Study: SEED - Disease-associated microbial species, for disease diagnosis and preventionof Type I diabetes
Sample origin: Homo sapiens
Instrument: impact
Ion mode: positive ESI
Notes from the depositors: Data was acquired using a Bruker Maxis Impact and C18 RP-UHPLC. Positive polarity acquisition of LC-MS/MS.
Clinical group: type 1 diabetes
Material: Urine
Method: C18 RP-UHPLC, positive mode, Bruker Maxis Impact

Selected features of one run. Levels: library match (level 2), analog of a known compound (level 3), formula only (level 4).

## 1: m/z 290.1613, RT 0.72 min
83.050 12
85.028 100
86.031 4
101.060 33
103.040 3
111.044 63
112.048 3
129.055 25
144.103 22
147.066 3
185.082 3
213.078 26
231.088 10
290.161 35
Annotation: Lipid CAR 6:1;O2 (C13H23NO6, [M+H]+), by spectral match. Only the carbons, unsaturation and extra oxygens of the chain are known.
Annotated peaks: 83.050 C5H7O+ | 85.028 C4H5O2+ | 101.060 C5H9O2+ | 103.040 C4H7O3+ | 111.044 C6H7O2+ | 129.055 C6H9O3+ | 144.103 C7H14NO2+ | 213.078 C10H13O5+ (loss of C3H11NO) | 231.088 C10H15O6+ (loss of C3H9N) | 290.161 C13H24NO6+ (precursor)

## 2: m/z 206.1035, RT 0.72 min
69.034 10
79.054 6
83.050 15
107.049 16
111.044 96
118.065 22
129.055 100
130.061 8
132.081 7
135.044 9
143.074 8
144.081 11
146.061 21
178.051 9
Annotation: C8H16NO5+; most likely C8H12O5 as [M+NH4]+. No structure assigned.
Annotated peaks: 69.034 C4H5O+ | 79.054 C6H7+ | 83.050 C5H7O+ | 107.049 C7H7O+ (loss of CH9NO4) | 111.044 C6H7O2+ (loss of C2H9NO3) | 129.055 C6H9O3+ (loss of C2H7NO2) | 135.044 C8H7O2+ (loss of H9NO3)
Chance of each structure for C8H12O5 [M+NH4]+: 14% 2-[(2S,5R)-5-(carboxymethyl)oxolan-2-yl]acetic acid, O=C(O)CC1CCC(CC(=O)O)O1 | 86% none of these

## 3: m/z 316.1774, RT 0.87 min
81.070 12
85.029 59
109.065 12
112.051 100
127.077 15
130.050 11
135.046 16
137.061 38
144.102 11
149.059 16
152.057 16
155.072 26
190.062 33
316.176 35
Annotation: [M+H]+ of CAR 8:2;O2, C15H25NO6 (rule-based lipid annotation). The places of the oxygens and of any double bond are not determined.
Annotated peaks: 81.070 C6H9+ | 85.029 C4H5O2+ | 109.065 C7H9O+ | 127.077 C7H11O2+ | 130.050 C5H8NO3+ | 137.061 C8H9O2+ | 144.102 C7H14NO2+ | 149.059 C9H9O2+ | 155.072 C8H11O3+ | 316.176 C15H26NO6+ (precursor)

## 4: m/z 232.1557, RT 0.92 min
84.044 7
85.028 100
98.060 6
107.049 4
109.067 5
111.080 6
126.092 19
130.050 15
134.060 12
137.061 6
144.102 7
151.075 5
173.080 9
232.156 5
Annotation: The ion is C11H22NO4+.
Annotated peaks: 84.044 C4H6NO+ | 85.028 C4H5O2+ | 98.060 C5H8NO+ | 107.049 C7H7O+ | 111.080 C7H11O+ | 126.092 C7H12NO+ | 130.050 C5H8NO3+ | 134.060 C8H8NO+ (loss of C3H14O3) | 137.061 C8H9O2+ (loss of C3H13NO2) | 144.102 C7H14NO2+ (loss of C4H8O2) | 151.075 C9H11O2+ (loss of C2H11NO2) | 232.156 C11H22NO4+ (precursor)

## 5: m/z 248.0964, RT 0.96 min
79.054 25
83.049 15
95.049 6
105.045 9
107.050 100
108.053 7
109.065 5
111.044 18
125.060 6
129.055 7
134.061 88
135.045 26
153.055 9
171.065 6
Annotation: Tentative composition C10H18NO4S+.
Annotated peaks: 79.054 C6H7+ | 83.049 C5H7O+ | 95.049 C6H7O+ | 107.050 C7H7O+ | 109.065 C7H9O+ | 111.044 C6H7O2+ | 125.060 C7H9O2+ | 129.055 C6H9O3+ | 135.045 C8H7O2+ | 153.055 C8H9O3+ (loss of C2H9NOS)

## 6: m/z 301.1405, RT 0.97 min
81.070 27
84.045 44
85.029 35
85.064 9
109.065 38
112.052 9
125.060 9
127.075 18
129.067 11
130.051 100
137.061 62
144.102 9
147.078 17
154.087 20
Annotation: C13H21N2O6+; most likely C13H20N2O6 as [M+H]+. No structure assigned. Likely class: Carboxylic acids and derivatives.
Annotated peaks: 81.070 C6H9+ | 84.045 C4H6NO+ | 85.029 C4H5O2+ | 85.064 C5H9O+ | 109.065 C7H9O+ | 125.060 C7H9O2+ | 127.075 C7H11O2+ | 129.067 C5H9N2O2+ | 130.051 C5H8NO3+ | 137.061 C8H9O2+ | 144.102 C7H14NO2+ | 147.078 C5H11N2O3+ | 154.087 C8H12NO2+

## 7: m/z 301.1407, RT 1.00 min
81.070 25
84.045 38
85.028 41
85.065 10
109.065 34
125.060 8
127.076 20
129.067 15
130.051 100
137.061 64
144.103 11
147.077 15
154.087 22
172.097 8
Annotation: C13H21N2O6+; most likely C13H20N2O6 as [M+H]+. No structure assigned. Likely class: Carboxylic acids and derivatives.
Annotated peaks: 81.070 C6H9+ | 84.045 C4H6NO+ | 85.028 C4H5O2+ | 85.065 C5H9O+ | 109.065 C7H9O+ | 125.060 C7H9O2+ | 127.076 C7H11O2+ | 129.067 C5H9N2O2+ | 130.051 C5H8NO3+ | 137.061 C8H9O2+ | 144.103 C7H14NO2+ | 147.077 C5H11N2O3+ | 154.087 C8H12NO2+ | 172.097 C8H14NO3+

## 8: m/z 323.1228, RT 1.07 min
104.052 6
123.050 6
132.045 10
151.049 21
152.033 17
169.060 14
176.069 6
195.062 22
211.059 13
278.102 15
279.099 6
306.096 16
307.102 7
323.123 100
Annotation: C13H20N2NaO6+; most likely C13H20N2O6 as [M+Na]+. No structure assigned. Likely class: Carboxylic acids and derivatives.
Annotated peaks: 132.045 C8H6NO+ | 151.049 C5H8N2NaO2+ | 152.033 C5H7NNaO3+ | 169.060 C5H10N2NaO3+ | 176.069 C8H11NNaO2+ | 195.062 C5H11N2O6+ | 211.059 C8H12NaO5+ | 278.102 C12H17NNaO5+ (loss of CH3NO) | 306.096 C13H17NNaO6+ (loss of NH3) | 323.123 C13H20N2NaO6+ (precursor)

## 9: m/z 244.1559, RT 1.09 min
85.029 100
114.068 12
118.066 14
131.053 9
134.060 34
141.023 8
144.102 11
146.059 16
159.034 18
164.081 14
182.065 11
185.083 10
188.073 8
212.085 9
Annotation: The ion is C12H22NO4+.
Annotated peaks: 85.029 C4H5O2+ | 118.066 C8H8N+ | 134.060 C8H8NO+ | 144.102 C7H14NO2+

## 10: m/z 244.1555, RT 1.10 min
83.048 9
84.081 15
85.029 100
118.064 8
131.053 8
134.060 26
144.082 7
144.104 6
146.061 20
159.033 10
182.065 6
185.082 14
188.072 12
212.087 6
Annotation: Lipid: CAR 5:1 (C12H21NO4, [M+H]+).
Annotated peaks: 84.081 C5H10N+ | 85.029 C4H5O2+ | 134.060 C8H8NO+ | 144.082 C10H10N+ | 146.061 C9H8NO+ (loss of C3H14O3) | 185.082 C9H13O4+ (loss of C3H9N)

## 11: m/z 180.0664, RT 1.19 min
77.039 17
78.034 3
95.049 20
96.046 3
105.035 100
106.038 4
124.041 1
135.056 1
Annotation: The ion is C9H10NO3+.
Annotated peaks: 77.039 C6H5+ | 95.049 C6H7O+ (loss of C3H3NO2) | 105.035 C7H5O+ (loss of C2H5NO2)

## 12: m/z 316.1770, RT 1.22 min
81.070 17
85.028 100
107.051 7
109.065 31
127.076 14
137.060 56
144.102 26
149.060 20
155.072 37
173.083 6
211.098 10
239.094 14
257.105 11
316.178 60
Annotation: Fragments are those of a acylcarnitine. Mass fits CAR 8:2;O2, C15H25NO6, as [M+H]+. The places of the oxygens and of any double bond are not determined.
Annotated peaks: 81.070 C6H9+ | 85.028 C4H5O2+ | 109.065 C7H9O+ | 127.076 C7H11O2+ | 137.060 C8H9O2+ | 144.102 C7H14NO2+ | 149.060 C9H9O2+ | 211.098 C11H15O4+ | 316.178 C15H26NO6+ (precursor)

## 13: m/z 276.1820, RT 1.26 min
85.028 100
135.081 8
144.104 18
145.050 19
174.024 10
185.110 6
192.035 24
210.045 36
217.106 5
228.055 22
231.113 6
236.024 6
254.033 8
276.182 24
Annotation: Level 3: CAR 6:0;O | C13H25NO5 | [M+H]+.
Annotated peaks: 85.028 C4H5O2+ | 135.081 C9H11O+ | 145.050 C6H9O4+ | 276.182 C13H26NO5+ (precursor)

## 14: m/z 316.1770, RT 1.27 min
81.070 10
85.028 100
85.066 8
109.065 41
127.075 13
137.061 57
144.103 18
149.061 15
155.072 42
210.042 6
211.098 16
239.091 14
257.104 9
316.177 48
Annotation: CAR 8:2;O2, C15H25NO6, [M+H]+; acylcarnitine by its class-specific fragments.
Annotated peaks: 81.070 C6H9+ | 85.028 C4H5O2+ | 85.066 C5H9O+ | 109.065 C7H9O+ | 127.075 C7H11O2+ | 137.061 C8H9O2+ | 144.103 C7H14NO2+ | 155.072 C8H11O3+ | 239.091 C12H15O5+ (loss of C3H11NO) | 257.104 C12H17O6+ (loss of C3H9N) | 316.177 C15H26NO6+ (precursor)

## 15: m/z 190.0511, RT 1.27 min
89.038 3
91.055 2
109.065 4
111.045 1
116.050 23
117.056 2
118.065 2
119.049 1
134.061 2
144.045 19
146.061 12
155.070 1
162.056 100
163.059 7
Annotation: Tentative: Kynurenic acid (C10H7NO3, [M+H]+), O=C(O)c1cc(=O)c2ccccc2[nH]1, or a close isomer. Ambiguous: 1-oxo-1,2-dihydroisoquinoline-3-carboxylic acid (O=C(O)c1cc2ccccc2c(=O)[nH]1) fits too.
Annotated peaks: 116.050 C8H6N+ (loss of C2H2O3) | 134.061 C8H8NO+ (loss of C2O2) | 144.045 C9H6NO+ (loss of CH2O2) | 162.056 C9H8NO2+ (loss of CO)

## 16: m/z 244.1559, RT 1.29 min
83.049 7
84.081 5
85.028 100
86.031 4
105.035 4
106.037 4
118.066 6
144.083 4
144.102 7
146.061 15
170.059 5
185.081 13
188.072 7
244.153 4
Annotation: acylcarnitine; CAR 5:1; C12H21NO4; [M+H]+.
Annotated peaks: 83.049 C5H7O+ | 84.081 C5H10N+ | 85.028 C4H5O2+ | 118.066 C8H8N+ | 144.102 C7H14NO2+ | 146.061 C9H8NO+ (loss of C3H14O3) | 185.081 C9H13O4+ (loss of C3H9N) | 244.153 C12H22NO4+ (precursor)

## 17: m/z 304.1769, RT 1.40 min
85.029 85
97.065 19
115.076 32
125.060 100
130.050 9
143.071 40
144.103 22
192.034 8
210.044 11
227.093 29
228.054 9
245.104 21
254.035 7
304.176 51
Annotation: CAR 7:1;O2, C14H25NO6, [M+H]+; acylcarnitine by its class-specific fragments. Only the carbons, unsaturation and extra oxygens of the chain are known.
Annotated peaks: 85.029 C4H5O2+ | 97.065 C6H9O+ | 115.076 C6H11O2+ | 125.060 C7H9O2+ | 130.050 C5H8NO3+ | 143.071 C7H11O3+ | 144.103 C7H14NO2+ | 227.093 C11H15O5+ (loss of C3H11NO) | 304.176 C14H26NO6+ (precursor)

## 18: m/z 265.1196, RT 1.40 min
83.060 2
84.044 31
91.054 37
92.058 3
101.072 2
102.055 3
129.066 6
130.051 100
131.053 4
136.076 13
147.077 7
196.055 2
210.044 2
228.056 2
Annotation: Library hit: Phenylacetylglutamine; C13H16N2O4; [M+H]+; N=C(O)CCC(N=C(O)Cc1ccccc1)C(=O)O.
Annotated peaks: 83.060 C4H7N2+ | 84.044 C4H6NO+ | 91.054 C7H7+ benzyl/tropylium | 102.055 C4H8NO2+ | 129.066 C5H9N2O2+ | 130.051 C5H8NO3+ from *C(CCC(=N)O)C(=O)O | 136.076 C8H10NO+ from *N=C(O)Cc1ccccc1 | 147.077 C5H11N2O3+

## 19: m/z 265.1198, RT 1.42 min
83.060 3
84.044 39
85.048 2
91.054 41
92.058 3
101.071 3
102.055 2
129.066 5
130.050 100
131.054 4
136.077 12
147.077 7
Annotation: [M+H]+ of Phenylacetylglutamine (C13H16N2O4); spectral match. N=C(O)CCC(N=C(O)Cc1ccccc1)C(=O)O. Belongs to Carboxylic acids and derivatives.
Annotated peaks: 83.060 C4H7N2+ | 84.044 C4H6NO+ | 91.054 C7H7+ benzyl/tropylium | 101.071 C4H9N2O+ | 102.055 C4H8NO2+ | 129.066 C5H9N2O2+ | 130.050 C5H8NO3+ from *C(CCC(=N)O)C(=O)O | 136.077 C8H10NO+ from *N=C(O)Cc1ccccc1 | 147.077 C5H11N2O3+

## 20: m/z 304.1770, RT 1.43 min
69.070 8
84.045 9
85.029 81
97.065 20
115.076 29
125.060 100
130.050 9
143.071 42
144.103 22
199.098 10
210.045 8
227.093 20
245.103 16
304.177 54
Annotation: [M+H]+ of CAR 7:1;O2, C14H25NO6 (rule-based lipid annotation). The places of the oxygens and of any double bond are not determined.
Annotated peaks: 69.070 C5H9+ | 84.045 C4H6NO+ | 85.029 C4H5O2+ | 97.065 C6H9O+ | 115.076 C6H11O2+ | 125.060 C7H9O2+ | 130.050 C5H8NO3+ | 143.071 C7H11O3+ | 144.103 C7H14NO2+ | 199.098 C10H15O4+ | 227.093 C11H15O5+ (loss of C3H11NO) | 245.103 C11H17O6+ (loss of C3H9N) | 304.177 C14H26NO6+ (precursor)

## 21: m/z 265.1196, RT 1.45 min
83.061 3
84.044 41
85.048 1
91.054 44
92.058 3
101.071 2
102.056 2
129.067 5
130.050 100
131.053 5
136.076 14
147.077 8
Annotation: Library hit: Phenylacetylglutamine; C13H16N2O4; [M+H]+; N=C(O)CCC(N=C(O)Cc1ccccc1)C(=O)O.
Annotated peaks: 83.061 C4H7N2+ | 84.044 C4H6NO+ | 91.054 C7H7+ benzyl/tropylium | 101.071 C4H9N2O+ | 102.056 C4H8NO2+ | 129.067 C5H9N2O2+ | 130.050 C5H8NO3+ from *C(CCC(=N)O)C(=O)O | 136.076 C8H10NO+ from *N=C(O)Cc1ccccc1 | 147.077 C5H11N2O3+

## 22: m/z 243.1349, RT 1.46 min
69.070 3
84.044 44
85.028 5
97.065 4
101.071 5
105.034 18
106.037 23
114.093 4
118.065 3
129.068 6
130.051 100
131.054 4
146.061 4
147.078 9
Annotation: C11H19N2O4+; most likely C11H18N2O4 as [M+H]+. No structure assigned.
Annotated peaks: 84.044 C4H6NO+ | 85.028 C4H5O2+ | 97.065 C6H9O+ | 101.071 C4H9N2O+ | 105.034 C7H5O+ | 130.051 C5H8NO3+ | 146.061 C9H8NO+ (loss of C2H11NO3)
Chance of each structure for C11H18N2O4 [M+H]+: 19% 5-amino-2-(hex-2-enoylamino)-5-oxopentanoic acid, CCCC=CC(=O)NC(CCC(N)=O)C(=O)O (in silico) | 81% none of these

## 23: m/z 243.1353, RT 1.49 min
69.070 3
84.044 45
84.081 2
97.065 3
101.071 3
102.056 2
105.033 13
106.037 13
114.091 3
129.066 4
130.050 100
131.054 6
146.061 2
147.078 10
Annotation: C11H19N2O4+; most likely C11H18N2O4 as [M+H]+. No structure assigned. Likely class: Carboxylic acids and derivatives.
Annotated peaks: 84.044 C4H6NO+ | 105.033 C7H5O+ | 129.066 C5H9N2O2+ | 130.050 C5H8NO3+ | 147.078 C5H11N2O3+ (loss of C6H8O)
Chance of each structure for C11H18N2O4 [M+H]+: 19% 5-amino-2-(hex-2-enoylamino)-5-oxopentanoic acid, CCCC=CC(=O)NC(CCC(N)=O)C(=O)O (in silico) | 81% none of these

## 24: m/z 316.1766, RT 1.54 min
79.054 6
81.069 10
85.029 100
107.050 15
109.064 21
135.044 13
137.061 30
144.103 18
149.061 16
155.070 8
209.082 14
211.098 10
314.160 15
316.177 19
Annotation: [M+H]+ of CAR 8:2;O2, C15H25NO6 (rule-based lipid annotation).
Annotated peaks: 79.054 C6H7+ | 85.029 C4H5O2+ | 107.050 C7H7O+ | 135.044 C8H7O2+ | 137.061 C8H9O2+ | 144.103 C7H14NO2+ | 149.061 C9H9O2+ | 155.070 C8H11O3+ | 211.098 C11H15O4+ | 316.177 C15H26NO6+ (precursor)

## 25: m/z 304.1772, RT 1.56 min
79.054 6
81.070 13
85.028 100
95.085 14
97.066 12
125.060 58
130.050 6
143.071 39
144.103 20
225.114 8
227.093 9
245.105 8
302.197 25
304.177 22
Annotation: CAR 7:1;O2, C14H25NO6, [M+H]+; acylcarnitine by its class-specific fragments.
Annotated peaks: 79.054 C6H7+ | 81.070 C6H9+ | 85.028 C4H5O2+ | 95.085 C7H11+ | 97.066 C6H9O+ | 125.060 C7H9O2+ | 130.050 C5H8NO3+ | 143.071 C7H11O3+ | 144.103 C7H14NO2+ | 227.093 C11H15O5+ (loss of C3H11NO) | 304.177 C14H26NO6+ (precursor)

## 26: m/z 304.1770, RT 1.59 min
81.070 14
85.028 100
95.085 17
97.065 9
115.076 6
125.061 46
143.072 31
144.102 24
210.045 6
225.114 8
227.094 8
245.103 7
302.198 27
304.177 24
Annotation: CAR 7:1;O2, C14H25NO6, [M+H]+; acylcarnitine by its class-specific fragments.
Annotated peaks: 81.070 C6H9+ | 85.028 C4H5O2+ | 95.085 C7H11+ | 97.065 C6H9O+ | 115.076 C6H11O2+ | 125.061 C7H9O2+ | 143.072 C7H11O3+ | 144.102 C7H14NO2+ | 225.114 C12H17O4+ (loss of C2H9NO2) | 245.103 C11H17O6+ (loss of C3H9N) | 304.177 C14H26NO6+ (precursor)

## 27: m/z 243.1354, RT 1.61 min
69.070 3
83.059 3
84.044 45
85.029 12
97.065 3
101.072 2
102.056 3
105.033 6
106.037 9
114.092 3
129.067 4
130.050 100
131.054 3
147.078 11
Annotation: The ion is C11H19N2O4+. Likely class: Carboxylic acids and derivatives.
Annotated peaks: 84.044 C4H6NO+ | 85.029 C4H5O2+ | 105.033 C7H5O+ | 129.067 C5H9N2O2+ | 130.050 C5H8NO3+ | 147.078 C5H11N2O3+ (loss of C6H8O)

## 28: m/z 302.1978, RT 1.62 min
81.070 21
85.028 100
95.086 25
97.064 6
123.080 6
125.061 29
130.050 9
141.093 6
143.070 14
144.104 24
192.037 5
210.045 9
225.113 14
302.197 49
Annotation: The ion is C15H28NO5+. Likely class: Fatty Acyls.
Annotated peaks: 81.070 C6H9+ | 85.028 C4H5O2+ | 95.086 C7H11+ | 97.064 C6H9O+ | 125.061 C7H9O2+ | 130.050 C5H8NO3+ | 143.070 C7H11O3+ | 225.113 C12H17O4+ (loss of C3H11NO) | 302.197 C15H28NO5+ (precursor)

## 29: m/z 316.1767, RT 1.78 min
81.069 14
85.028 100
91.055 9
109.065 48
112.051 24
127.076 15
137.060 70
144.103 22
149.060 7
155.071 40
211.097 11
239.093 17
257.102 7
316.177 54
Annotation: Level 3: CAR 8:2;O2 | C15H25NO6 | [M+H]+. Only the carbons, unsaturation and extra oxygens of the chain are known.
Annotated peaks: 81.069 C6H9+ | 85.028 C4H5O2+ | 91.055 C7H7+ | 109.065 C7H9O+ | 127.076 C7H11O2+ | 137.060 C8H9O2+ | 144.103 C7H14NO2+ | 149.060 C9H9O2+ | 155.071 C8H11O3+ | 211.097 C11H15O4+ | 239.093 C12H15O5+ (loss of C3H11NO) | 257.102 C12H17O6+ (loss of C3H9N) | 316.177 C15H26NO6+ (precursor)

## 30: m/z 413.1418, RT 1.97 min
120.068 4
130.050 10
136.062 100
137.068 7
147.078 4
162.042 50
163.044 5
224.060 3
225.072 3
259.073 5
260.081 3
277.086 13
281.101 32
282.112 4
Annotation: Tentative: N6-Threonylcarbamoyladenosine (C15H20N6O8, [M+H]+), CC(O)C(NC(=O)Nc1ncnc2c1ncn2C1OC(CO)C(O)C1O)C(=O)O, or a close isomer.
Annotated peaks: 136.062 C5H6N5+ | 162.042 C6H4N5O+ | 281.101 C10H13N6O4+

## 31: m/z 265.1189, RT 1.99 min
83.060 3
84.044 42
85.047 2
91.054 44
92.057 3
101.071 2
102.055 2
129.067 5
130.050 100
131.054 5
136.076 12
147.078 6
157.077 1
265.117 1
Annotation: Neutral formula C13H16N2O4 ([M+H]+); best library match Phenylacetylglutamine, SMILES N=C(O)CCC(N=C(O)Cc1ccccc1)C(=O)O.
Annotated peaks: 83.060 C4H7N2+ | 84.044 C4H6NO+ | 91.054 C7H7+ benzyl/tropylium | 101.071 C4H9N2O+ | 102.055 C4H8NO2+ | 129.067 C5H9N2O2+ | 130.050 C5H8NO3+ from *C(CCC(=N)O)C(=O)O | 136.076 C8H10NO+ from *N=C(O)Cc1ccccc1 | 147.078 C5H11N2O3+ | 265.117 C13H17N2O4+ (precursor)

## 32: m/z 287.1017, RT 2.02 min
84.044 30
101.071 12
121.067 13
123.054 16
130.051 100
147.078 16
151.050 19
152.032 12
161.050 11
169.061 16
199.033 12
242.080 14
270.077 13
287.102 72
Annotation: C13H16N2NaO4+; most likely C13H16N2O4 as [M+Na]+. No structure assigned. Likely class: Carboxylic acids and derivatives.
Annotated peaks: 84.044 C4H6NO+ | 101.071 C4H9N2O+ | 123.054 C4H8N2NaO+ | 130.051 C5H8NO3+ | 151.050 C7H7N2O2+ | 152.032 C5H7NNaO3+ | 169.061 C7H9N2O3+ | 242.080 C12H13NNaO3+ (loss of CH3NO) | 287.102 C13H16N2NaO4+ (precursor)
Chance of each structure for C13H16N2O4 [M+Na]+: 44% Phenylacetylglutamine, NC(=O)CCC(NC(=O)Cc1ccccc1)C(=O)O | 56% none of these

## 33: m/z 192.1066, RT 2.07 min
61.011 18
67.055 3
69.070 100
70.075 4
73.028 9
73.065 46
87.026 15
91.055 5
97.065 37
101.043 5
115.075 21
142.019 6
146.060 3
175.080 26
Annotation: The ion is C8H18NO2S+.
Annotated peaks: 61.011 C2H5S+ | 69.070 C5H9+ | 73.028 C3H5O2+ | 73.065 C4H9O+ | 87.026 C4H7S+ | 91.055 C7H7+ | 97.065 C6H9O+ (loss of C2H9NOS) | 101.043 C5H9S+ (loss of C3H9NO2) | 115.075 C6H11O2+ (loss of C2H7NS) | 175.080 C8H15O2S+ (loss of NH3)
